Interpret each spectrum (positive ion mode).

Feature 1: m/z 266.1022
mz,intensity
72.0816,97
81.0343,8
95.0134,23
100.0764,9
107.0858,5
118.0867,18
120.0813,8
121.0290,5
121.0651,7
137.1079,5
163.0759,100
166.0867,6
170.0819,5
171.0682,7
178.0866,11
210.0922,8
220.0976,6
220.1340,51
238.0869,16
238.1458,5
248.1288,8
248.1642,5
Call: Ion C13H16NO5+, likely [M+H]+ of C13H15NO5; structure open. Estimated probability 0.94. RT = 638 s.
Peaks: m/z 72.0816 C4H10N+; m/z 81.0343 C5H5O+; m/z 95.0134 C5H3O2+; m/z 100.0764 C5H10NO+; m/z 107.0858 C8H11+; m/z 118.0867 C5H12NO2+; m/z 120.0813 C8H10N+; m/z 121.0290 C7H5O2+; m/z 121.0651 C8H9O+; m/z 163.0759 C10H11O2+; m/z 166.0867 C9H12NO2+; m/z 170.0819 C8H12NO3+ loss of C5H4O2; m/z 178.0866 C10H12NO2+ loss of C3H4O3; m/z 220.0976 C12H14NO3+ loss of CH2O2

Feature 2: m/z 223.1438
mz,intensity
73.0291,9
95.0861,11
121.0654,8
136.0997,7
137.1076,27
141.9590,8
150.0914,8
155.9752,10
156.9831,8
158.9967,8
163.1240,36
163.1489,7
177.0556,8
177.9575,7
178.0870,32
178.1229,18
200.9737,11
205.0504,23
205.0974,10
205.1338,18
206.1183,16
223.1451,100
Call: Tentative composition C12H19N2O2+. Estimated probability 0.82. RT = 635 s.
Peaks: m/z 73.0291 C3H5O2+; m/z 95.0861 C7H11+; m/z 121.0654 C8H9O+; m/z 136.0997 C8H12N2+•; m/z 137.1076 C8H13N2+ loss of C4H6O2; m/z 150.0914 C9H12NO+ loss of C3H7NO; m/z 163.1240 C10H15N2+ loss of C2H4O2; m/z 178.0870 C10H12NO2+ loss of C2H7N; m/z 178.1229 C11H16NO+ loss of CH3NO; m/z 205.1338 C12H17N2O+ loss of H2O; m/z 206.1183 C12H16NO2+ loss of NH3; m/z 223.1451 C12H19N2O2+ precursor

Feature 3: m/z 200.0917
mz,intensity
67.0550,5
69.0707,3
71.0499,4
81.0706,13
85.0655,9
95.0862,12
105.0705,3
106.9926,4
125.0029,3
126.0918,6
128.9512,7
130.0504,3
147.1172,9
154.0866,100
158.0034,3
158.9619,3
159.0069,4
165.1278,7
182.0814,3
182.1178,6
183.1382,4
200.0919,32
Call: Composition C9H14NO4+; not identified further. Likely class: Carboxylic acids and derivatives. Estimated probability 0.99. RT = 638 s.
Peaks: m/z 67.0550 C5H7+; m/z 71.0499 C4H7O+; m/z 81.0706 C6H9+; m/z 85.0655 C5H9O+; m/z 95.0862 C7H11+; m/z 126.0918 C7H12NO+ loss of C2H2O3; m/z 154.0866 C8H12NO2+ loss of CH2O2; m/z 200.0919 C9H14NO4+ precursor

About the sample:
Source given for the study: cereal vinegar sediment (food)
Acquired on: Q Exactive HF-X
Material: cereal vinegar sediment
Extract: 80% methanol
Method: positive mode, HSS T3, Q Exactive HF-X
Data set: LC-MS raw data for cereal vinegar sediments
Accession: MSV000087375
